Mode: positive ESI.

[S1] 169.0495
mz[67.0546]=4 | mz[81.0337]=7 C5H5O+ (C3H4O3 lost) | mz[81.0701]=13 C6H9+ (C2O4 lost) | mz[84.9598]=17 | mz[95.0492]=5 C6H7O+ (C2H2O3 lost) | mz[95.0856]=18 | mz[97.0648]=6 C6H9O+ (C2O3 lost) | mz[105.0700]=8 | mz[107.0853]=4 | mz[109.0285]=30 C6H5O2+ (C2H4O2 lost) | mz[109.0648]=16 | mz[111.0442]=10 C6H7O2+ (C2H2O2 lost) | mz[111.0805]=4 | mz[116.9660]=4 | mz[123.0804]=21 | mz[125.0598]=21 C7H9O2+ (CO2 lost) | mz[126.0312]=18 C6H6O3+• | mz[128.9508]=5 | mz[133.0647]=4 | mz[139.9824]=4 | mz[141.0546]=100 C7H9O3+ (CO lost) | mz[142.0581]=10 | mz[146.9615]=5 | mz[150.0644]=4 | mz[151.0753]=14 | mz[151.0866]=4 | mz[154.0261]=7 | mz[169.0496]=69 C8H9O4+ (precursor)
Assignment: C8H9O4+; most likely C8H8O4 as [M+H]+. No structure assigned. RT = 1.1 min.
Possible structures for C8H8O4 [M+H]+ (probability): 0.18 2,6-Dimethoxyquinone, COC1=CC(=O)C=C(OC)C1=O | 0.14 2,5-Dimethoxy-1,4-benzoquinone, COC1=CC(=O)C(OC)=CC1=O | 0.05 4,5-dimethoxycyclohexa-3,5-diene-1,2-dione, COC1=CC(=O)C(=O)C=C1OC | 0.04 3,5-dimethoxycyclohexa-3,5-diene-1,2-dione, COC1=CC(=O)C(=O)C(OC)=C1 | 0.59 other

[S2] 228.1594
mz[70.0655]=50 | mz[73.0286]=9 C3H5O2+ | mz[81.0700]=10 C6H9+ | mz[85.0649]=59 C5H9O+ | mz[95.0491]=11 C6H7O+ | mz[95.0857]=12 C7H11+ | mz[99.0440]=11 C5H7O2+ | mz[100.1121]=23 | mz[107.0855]=13 C8H11+ | mz[109.0650]=28 C7H9O+ | mz[109.1010]=13 C8H13+ | mz[112.0869]=42 | mz[121.1012]=9 C9H13+ | mz[123.0804]=100 C8H11O+ | mz[124.0840]=11 | mz[125.0596]=9 C7H9O2+ | mz[149.0596]=11 | mz[149.0961]=19 C10H13O+ (C2H9NO2 lost) | mz[151.0756]=27 C9H11O2+ (C3H11NO lost) | mz[155.0700]=19 C8H11O3+ (C4H11N lost) | mz[165.0912]=81 C10H13O2+ (C2H9NO lost) | mz[166.1228]=19 C10H16NO+ (C2H6O2 lost) | mz[167.0696]=8 | mz[167.1066]=17 C10H15O2+ (C2H7NO lost) | mz[181.0499]=33 | mz[185.0484]=14 | mz[203.0583]=12 | mz[209.0796]=9
Assignment: The ion is C12H22NO3+. RT = 1.3 min

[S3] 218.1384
mz[61.0401]=46 | mz[71.0494]=14 C4H7O+ | mz[84.9601]=14 | mz[86.0603]=56 | mz[87.0442]=100 C4H7O2+ | mz[93.0698]=14 C7H9+ | mz[95.0492]=36 C6H7O+ | mz[95.0856]=15 C7H11+ | mz[97.0647]=45 C6H9O+ | mz[99.0441]=13 C5H7O2+ | mz[111.0439]=14 C6H7O2+ | mz[111.0804]=16 C7H11O+ | mz[123.0803]=33 C8H11O+ (C2H9NO3 lost) | mz[135.0805]=14 C9H11O+ (CH9NO3 lost) | mz[137.0596]=16 C8H9O2+ (C2H11NO2 lost) | mz[139.0756]=58 C8H11O2+ (C2H9NO2 lost) | mz[141.0908]=44 C8H13O2+ (C2H7NO2 lost) | mz[149.0120]=27 | mz[153.0908]=14 C9H13O2+ (CH7NO2 lost) | mz[155.0703]=68 C8H11O3+ (C2H9NO lost) | mz[165.0911]=35 C10H13O2+ (2 H2O + NH3 lost) | mz[172.1333]=63 C9H18NO2+ (CH2O2 lost) | mz[172.9519]=43 | mz[173.0806]=43 C8H13O4+ (C2H7N lost) | mz[183.0652]=58 | mz[183.1019]=68 C10H15O3+ (H2O + NH3 lost) | mz[194.9436]=98 | mz[201.0744]=15
Assignment: The ion is C10H20NO4+. RT = 1.2 min

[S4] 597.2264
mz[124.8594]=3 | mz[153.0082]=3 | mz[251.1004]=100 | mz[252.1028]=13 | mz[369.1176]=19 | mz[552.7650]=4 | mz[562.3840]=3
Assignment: No confident match or formula. RT = 0.8 min

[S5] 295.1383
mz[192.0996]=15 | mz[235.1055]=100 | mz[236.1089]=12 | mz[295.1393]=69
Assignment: No annotation. RT = 1.3 min

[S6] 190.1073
mz[81.0701]=11 C6H9+ | mz[93.0700]=6 C7H9+ (CH7NO4 lost) | mz[99.0440]=4 | mz[105.0698]=3 | mz[109.0648]=16 C7H9O+ (CH7NO3 lost) | mz[111.0440]=8 C6H7O2+ (C2H9NO2 lost) | mz[127.0754]=16 C7H11O2+ (CH5NO2 lost) | mz[137.0597]=94 C8H9O2+ (2 H2O + NH3 lost) | mz[138.0632]=9 | mz[139.9820]=7 | mz[147.1168]=14 | mz[155.0703]=40 C8H11O3+ (H2O + NH3 lost) | mz[156.0740]=4 | mz[167.9771]=12 | mz[168.0361]=4 | mz[171.1168]=7 | mz[173.0809]=100 C8H13O4+ (NH3 lost) | mz[174.0844]=11
Assignment: C8H16NO4+; most likely C8H12O4 as [M+NH4]+. No structure assigned. RT = 1.3 min

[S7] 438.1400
mz[123.0441]=64 C7H7O2+ | mz[124.0474]=4 | mz[139.0390]=37 C7H7O3+ | mz[151.0392]=16 C8H7O3+ | mz[155.0336]=7 C7H7O4+ | mz[159.0441]=6 C10H7O2+ | mz[163.0392]=14 C9H7O3+ | mz[177.0546]=7 C10H9O3+ | mz[187.0392]=6 C11H7O3+ | mz[225.1103]=7 | mz[289.0701]=100 C15H13O6+ | mz[290.0728]=16
Assignment: C20H24NO10+; most likely C20H20O10 as [M+NH4]+. No structure assigned. RT = 1.4 min

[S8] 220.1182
mz[56.9653]=5 | mz[61.0400]=6 | mz[81.0700]=4 | mz[84.9598]=10 | mz[85.0285]=9 C4H5O2+ | mz[87.0441]=9 C4H7O2+ | mz[90.9768]=32 | mz[93.0699]=4 C7H9+ | mz[97.0649]=4 C6H9O+ | mz[101.0234]=8 C4H5O3+ | mz[107.0493]=5 C7H7O+ | mz[111.0806]=4 | mz[121.0649]=21 C8H9O+ (CH9NO4 lost) | mz[123.0805]=5 C8H11O+ (CH7NO4 lost) | mz[125.0597]=16 C7H9O2+ (C2H9NO3 lost) | mz[139.0754]=22 C8H11O2+ (CH7NO3 lost) | mz[141.0909]=5 C8H13O2+ (CH5NO3 lost) | mz[143.0704]=30 C7H11O3+ (C2H7NO2 lost) | mz[149.0599]=19 C9H9O2+ (H9NO3 lost) | mz[167.0704]=34 C9H11O3+ (2 H2O + NH3 lost) | mz[168.0735]=3 | mz[185.0809]=100 C9H13O4+ (H2O + NH3 lost) | mz[186.0842]=13 | mz[189.0434]=4 | mz[191.0589]=8 | mz[201.0445]=9 | mz[203.0664]=8 | mz[203.0913]=18 C9H15O5+ (NH3 lost)
Assignment: C9H18NO5+; most likely C9H14O5 as [M+NH4]+. No structure assigned. RT = 0.8 min

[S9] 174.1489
mz[56.9653]=10 | mz[67.0545]=8 C5H7+ | mz[81.0701]=23 C6H9+ (C3H11NO2 lost) | mz[85.0285]=8 C4H5O2+ (C5H15N lost) | mz[86.0602]=41 C4H8NO+ (C5H12O lost) | mz[87.0442]=100 C4H7O2+ (C5H13N lost) | mz[88.1122]=18 C5H14N+ (C4H6O2 lost) | mz[93.0699]=21 C7H9+ (C2H11NO2 lost) | mz[95.0854]=12 C7H11+ (C2H9NO2 lost) | mz[97.0648]=34 C6H9O+ (C3H11NO lost) | mz[109.0410]=8 | mz[109.0649]=32 | mz[109.1013]=8 C8H13+ (CH7NO2 lost) | mz[111.0805]=18 C7H11O+ (C2H9NO lost) | mz[118.0462]=29 | mz[122.0194]=20 | mz[127.0753]=22 | mz[128.0702]=8 | mz[130.0285]=10 | mz[132.0035]=8 | mz[133.1013]=10 | mz[137.0597]=35 | mz[139.0754]=50 | mz[150.0143]=34 | mz[155.1068]=13 | mz[156.1385]=13 C9H18NO+ (H2O lost) | mz[157.0860]=29 | mz[174.1489]=81 C9H20NO2+ (precursor)
Assignment: C9H20NO2+; most likely C9H19NO2 as [M+H]+. No structure assigned. RT = 1.1 min.
Possible structures for C9H19NO2 [M+H]+ (probability): 0.10 4-(pentan-2-ylamino)butanoic acid, CCCC(C)NCCCC(=O)O | 0.08 4-(pentylamino)butanoic acid, CCCCCNCCCC(=O)O | 0.05 4-(2-methylbutylamino)butanoic acid, CCC(C)CNCCCC(=O)O | 0.77 other

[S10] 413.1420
mz[140.0681]=2 | mz[185.0424]=4 C6H10NaO5+ | mz[189.0526]=5 C9H10NaO3+ | mz[250.0813]=9 C11H15NaO5+• | mz[251.0887]=13 C11H16NaO5+ | mz[252.0909]=1 | mz[413.1420]=100 C17H26NaO10+ (precursor)
Assignment: C17H26NaO10+; most likely C17H26O10 as [M+Na]+. No structure assigned. RT = 0.9 min.
Possible structures for C17H26O10 [M+Na]+ (probability): 0.48 COc1cc(CC(O)CO)cc(OC)c1OC1OC(CO)C(O)C(O)C1O | 0.52 other

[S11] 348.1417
mz[123.0438]=14 C7H7O2+ | mz[129.1060]=4 | mz[139.0390]=6 C7H7O3+ | mz[147.0436]=5 C9H7O2+ | mz[151.0392]=72 C8H7O3+ | mz[165.0547]=5 C9H9O3+ | mz[178.9221]=3 | mz[223.1230]=4 | mz[259.0463]=4 | mz[303.0859]=100 C16H15O6+ (C2H7N lost) | mz[304.0897]=8 | mz[329.8227]=3
Assignment: The ion is C18H22NO6+. Class: Flavonoids. RT = 1.3 min

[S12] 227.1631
mz[70.0654]=28 | mz[71.0495]=43 C4H7O+ | mz[85.0649]=84 C5H9O+ | mz[90.9769]=48 | mz[93.0699]=29 C7H9+ | mz[95.0492]=36 C6H7O+ | mz[95.0856]=31 C7H11+ | mz[99.0441]=57 C5H7O2+ | mz[99.0804]=41 C6H11O+ | mz[107.0856]=45 C8H11+ | mz[109.0647]=50 C7H9O+ | mz[109.1013]=95 C8H13+ | mz[121.1010]=35 C9H13+ | mz[123.0805]=91 C8H11O+ | mz[125.0963]=39 C8H13O+ | mz[127.1118]=47 C8H15O+ | mz[133.1009]=37 C10H13+ (C3H10O3 lost) | mz[135.0802]=26 | mz[149.0597]=37 | mz[149.0958]=44 C10H13O+ (C3H10O2 lost) | mz[151.0759]=40 | mz[151.1118]=100 C10H15O+ (C3H8O2 lost) | mz[163.9399]=34 | mz[166.1227]=33 | mz[167.1066]=33 C10H15O2+ (C3H8O lost) | mz[173.1327]=33 C13H17+ (3 H2O lost) | mz[191.1426]=32 C13H19O+ (2 H2O lost) | mz[209.1537]=95 C13H21O2+ (H2O lost)
Assignment: Precursor ion composition C13H23O3+; no structure assigned. RT = 1.2 min

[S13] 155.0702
mz[55.0184]=11 C3H3O+ | mz[55.0547]=9 C4H7+ | mz[56.9652]=8 | mz[67.0546]=71 C5H7+ (C3H4O3 lost) | mz[71.0495]=9 C4H7O+ (C4H4O2 lost) | mz[72.9374]=35 | mz[79.0545]=12 C6H7+ (C2H4O3 lost) | mz[81.0701]=100 C6H9+ (C2H2O3 lost) | mz[83.0493]=22 C5H7O+ (C3H4O2 lost) | mz[85.0285]=12 C4H5O2+ (C4H6O lost) | mz[85.0650]=11 C5H9O+ (C3H2O2 lost) | mz[90.9478]=12 | mz[91.0544]=10 C7H7+ (CH2O2 + H2O lost) | mz[93.0699]=12 C7H9+ (CH2O3 lost) | mz[95.0492]=75 C6H7O+ (C2H4O2 lost) | mz[95.0855]=19 | mz[97.0649]=19 C6H9O+ (C2H2O2 lost) | mz[99.0441]=18 C5H7O2+ (C3H4O lost) | mz[109.0648]=72 C7H9O+ (CH2O2 lost) | mz[109.1013]=16 | mz[111.0441]=91 C6H7O2+ (C2H4O lost) | mz[113.9637]=76 | mz[127.0754]=33 C7H11O2+ (CO lost) | mz[129.0545]=11 C6H9O3+ (C2H2 lost) | mz[131.9743]=32 | mz[137.0597]=47 C8H9O2+ (H2O lost) | mz[137.0961]=9 | mz[155.0704]=47 C8H11O3+ (precursor)
Assignment: The ion is C8H11O3+. RT = 1.3 min

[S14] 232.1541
mz[81.0700]=17 C6H9+ | mz[84.9599]=83 | mz[85.0285]=14 C4H5O2+ | mz[95.0492]=83 C6H7O+ | mz[97.0648]=40 C6H9O+ | mz[99.0441]=70 C5H7O2+ | mz[109.0649]=49 C7H9O+ | mz[111.0803]=13 C7H11O+ | mz[113.0598]=100 C6H9O2+ | mz[123.0803]=15 C8H11O+ | mz[125.0593]=13 C7H9O2+ | mz[135.0800]=14 C9H11O+ (C2H11NO3 lost) | mz[137.0597]=17 C8H9O2+ (C3H13NO2 lost) | mz[151.0752]=69 C9H11O2+ (C2H11NO2 lost) | mz[153.0910]=14 C9H13O2+ (C2H9NO2 lost) | mz[155.0702]=54 C8H11O3+ (C3H11NO lost) | mz[158.9279]=47 | mz[170.1174]=33 C9H16NO2+ (C2H6O2 lost) | mz[176.9382]=45 | mz[179.0705]=31 | mz[179.1068]=15 C11H15O2+ (2 H2O + NH3 lost) | mz[186.9238]=24 | mz[195.1015]=30 | mz[197.0810]=82 | mz[197.1172]=14 C11H17O3+ (H2O + NH3 lost) | mz[204.9329]=67 | mz[208.9546]=57 | mz[215.0913]=38
Assignment: The ion is C11H22NO4+. RT = 1.3 min

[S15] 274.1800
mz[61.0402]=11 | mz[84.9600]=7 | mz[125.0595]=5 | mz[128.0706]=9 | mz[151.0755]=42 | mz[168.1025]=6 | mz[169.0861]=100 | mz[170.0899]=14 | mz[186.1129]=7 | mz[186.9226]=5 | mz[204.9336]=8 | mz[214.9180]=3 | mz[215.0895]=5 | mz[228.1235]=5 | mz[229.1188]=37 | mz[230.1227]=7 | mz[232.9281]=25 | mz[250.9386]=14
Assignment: Not annotated. RT = 0.9 min

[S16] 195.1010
mz[56.9653]=9 | mz[58.0657]=11 | mz[73.0287]=13 C3H5O2+ | mz[89.0598]=87 | mz[93.0700]=17 C7H9+ | mz[99.0805]=8 C6H11O+ (C5H4O2 lost) | mz[105.0700]=7 C8H9+ (C3H6O3 lost) | mz[107.0856]=39 C8H11+ (C3H4O3 lost) | mz[109.0646]=6 C7H9O+ (C4H6O2 lost) | mz[113.9635]=9 | mz[121.1012]=13 C9H13+ (C2H2O3 lost) | mz[126.9718]=6 | mz[131.0858]=24 C10H11+ (CH2O2 + H2O lost) | mz[133.0859]=21 | mz[133.1010]=11 C10H13+ (CH2O3 lost) | mz[135.0442]=31 C8H7O2+ (C3H8O lost) | mz[135.0805]=31 C9H11O+ (C2H4O2 lost) | mz[137.0595]=8 C8H9O2+ (C3H6O lost) | mz[138.0662]=8 | mz[149.0962]=42 C10H13O+ (CH2O2 lost) | mz[149.9612]=8 | mz[152.0704]=6 | mz[153.0908]=11 C9H13O2+ (C2H2O lost) | mz[170.9733]=7 | mz[172.9532]=10 | mz[172.9773]=11 | mz[177.0911]=39 C11H13O2+ (H2O lost) | mz[195.1015]=100 C11H15O3+ (precursor)
Assignment: The ion is C11H15O3+. RT = 1.4 min

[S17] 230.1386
mz[61.0401]=63 | mz[67.0548]=11 C5H7+ | mz[71.0495]=22 C4H7O+ | mz[81.0698]=21 C6H9+ | mz[84.9598]=21 | mz[85.0650]=20 C5H9O+ | mz[93.0699]=22 C7H9+ | mz[97.0648]=97 C6H9O+ | mz[99.0441]=29 C5H7O2+ | mz[101.0236]=17 C4H5O3+ | mz[107.0856]=21 C8H11+ | mz[109.0648]=10 C7H9O+ | mz[109.1014]=19 C8H13+ | mz[111.0439]=20 C6H7O2+ | mz[111.0805]=27 C7H11O+ | mz[123.0805]=19 C8H11O+ | mz[125.0595]=19 C7H9O2+ | mz[133.1012]=100 C10H13+ (CH7NO4 lost) | mz[135.0804]=33 C9H11O+ (C2H9NO3 lost) | mz[137.0960]=10 C9H13O+ (C2H7NO3 lost) | mz[139.0755]=24 C8H11O2+ (C3H9NO2 lost) | mz[151.0755]=34 C9H11O2+ (C2H9NO2 lost) | mz[153.0909]=11 C9H13O2+ (C2H7NO2 lost) | mz[167.0703]=11 C9H11O3+ (C2H9NO lost) | mz[167.1068]=25 C10H15O2+ (CH5NO2 lost) | mz[169.0860]=31 C9H13O3+ (C2H7NO lost) | mz[175.1116]=53 | mz[193.1223]=65
Assignment: C11H20NO4+; most likely C11H16O4 as [M+NH4]+. No structure assigned. RT = 1.1 min

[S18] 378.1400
mz[85.0285]=12 C4H5O2+ | mz[95.0491]=6 C6H7O+ | mz[123.0439]=13 C7H7O2+ | mz[140.0466]=42 C7H8O3+• | mz[145.0494]=3 | mz[155.0702]=63 C8H11O3+ | mz[156.0738]=7 | mz[180.0867]=7 C6H14NO5+ | mz[181.0491]=11 C9H9O4+ | mz[199.0599]=100 C9H11O5+ | mz[200.0629]=10
Assignment: [M+NH4]+ of C15H20O10: Glucosyringic acid, COc1cc(C(=O)O)cc(OC)c1OC1OC(CO)C(O)C(O)C1O, or an isomer much like it. RT = 1.0 min.
Possible structures for C15H20O10 [M+NH4]+ (probability): 0.40 Glucosyringic acid, COc1cc(C(=O)O)cc(OC)c1OC1OC(CO)C(O)C(O)C1O | 0.12 Benzoic acid + 1O, 2MeO, O-Hex, COc1cc(C(=O)OC2OC(CO)C(O)C(O)C2O)cc(OC)c1O | 0.48 other

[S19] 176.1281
mz[81.0701]=12 C6H9+ (C2H9NO3 lost) | mz[85.0285]=4 | mz[87.0442]=4 | mz[95.0856]=13 C7H11+ (CH7NO3 lost) | mz[97.0649]=15 C6H9O+ (C2H9NO2 lost) | mz[99.0805]=4 | mz[106.9919]=4 | mz[123.0804]=23 C8H11O+ (2 H2O + NH3 lost) | mz[125.0026]=10 | mz[128.9507]=11 | mz[135.9454]=4 | mz[141.0910]=100 C8H13O2+ (H2O + NH3 lost) | mz[142.0944]=10 | mz[146.9613]=7 | mz[149.0122]=4 | mz[158.0029]=4 | mz[159.1017]=3
Assignment: C8H18NO3+; most likely C8H14O3 as [M+NH4]+. No structure assigned. RT = 1.4 min.
Possible structures for C8H14O3 [M+NH4]+ (probability): 0.05 5-ethyl-5-[(1R)-1-hydroxyethyl]oxolan-2-one, CCC1(C(C)O)CCC(=O)O1 | 0.05 4-ethyl-5-oxohexanoic acid, CCC(CCC(=O)O)C(C)=O | 0.04 6-(1-hydroxyethyl)-5-methyloxan-2-one, CC(O)C1OC(=O)CCC1C | 0.86 other

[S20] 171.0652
mz[55.0548]=5 C4H7+ | mz[65.0390]=5 C5H5+ | mz[72.0447]=8 | mz[81.0701]=3 | mz[83.0493]=7 C5H7O+ (C3H4O3 lost) | mz[83.0857]=4 C6H11+ (C2O4 lost) | mz[84.9599]=8 | mz[88.9527]=7 | mz[89.0710]=12 | mz[89.9401]=5 | mz[97.0649]=22 C6H9O+ (C2H2O3 lost) | mz[107.0858]=3 | mz[107.9505]=4 | mz[111.0441]=62 C6H7O2+ (C2H4O2 lost) | mz[111.0805]=5 | mz[112.0472]=4 | mz[125.0598]=25 C7H9O2+ (CH2O2 lost) | mz[125.9610]=4 | mz[130.9665]=14 | mz[139.0391]=100 C7H7O3+ (CH4O lost) | mz[140.0425]=10 | mz[148.9772]=27 | mz[153.0549]=7 C8H9O3+ (H2O lost) | mz[153.0910]=5 | mz[154.0861]=6 | mz[155.0341]=6 C7H7O4+ (CH4 lost) | mz[157.0134]=5 | mz[171.0653]=12 C8H11O4+ (precursor)
Assignment: C8H11O4+; most likely C8H10O4 as [M+H]+. No structure assigned. RT = 0.9 min

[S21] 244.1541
mz[81.0702]=21 C6H9+ | mz[83.0492]=22 C5H7O+ | mz[85.0285]=72 C4H5O2+ | mz[95.0492]=60 C6H7O+ | mz[95.0855]=14 C7H11+ | mz[99.0441]=22 C5H7O2+ | mz[107.0855]=17 C8H11+ | mz[109.0649]=33 C7H9O+ | mz[123.0443]=26 C7H7O2+ | mz[123.0806]=14 C8H11O+ | mz[137.0596]=20 | mz[139.0753]=17 C8H11O2+ | mz[140.0470]=47 C7H8O3+• | mz[149.0962]=28 C10H13O+ (C2H9NO3 lost) | mz[151.0754]=24 C9H11O2+ (C3H11NO2 lost) | mz[153.0910]=15 C9H13O2+ (C3H9NO2 lost) | mz[155.0704]=100 C8H11O3+ (C4H11NO lost) | mz[156.0739]=14 | mz[165.0549]=15 | mz[165.0912]=20 C10H13O2+ (C2H9NO2 lost) | mz[167.1065]=14 C10H15O2+ (C2H7NO2 lost) | mz[181.0496]=54 | mz[185.0809]=27 C9H13O4+ (C3H9N lost) | mz[193.0496]=27 | mz[207.0652]=27 | mz[215.0591]=24 | mz[225.0760]=16 | mz[244.1545]=20 C12H22NO4+ (precursor)
Assignment: C12H22NO4+; most likely C12H18O4 as [M+NH4]+. No structure assigned. RT = 1.4 min

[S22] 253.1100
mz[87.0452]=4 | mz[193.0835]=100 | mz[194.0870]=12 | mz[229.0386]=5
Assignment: Not annotated. RT = 1.3 min

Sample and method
Organism or sample type: Homo sapiens
MS platform: Q Exactive
Sample: time: day 4; extract: ethanol-water (9:1); method: C18 reverse phase, positive ESI, Q Exactive; material: oral cavity swab
Accession: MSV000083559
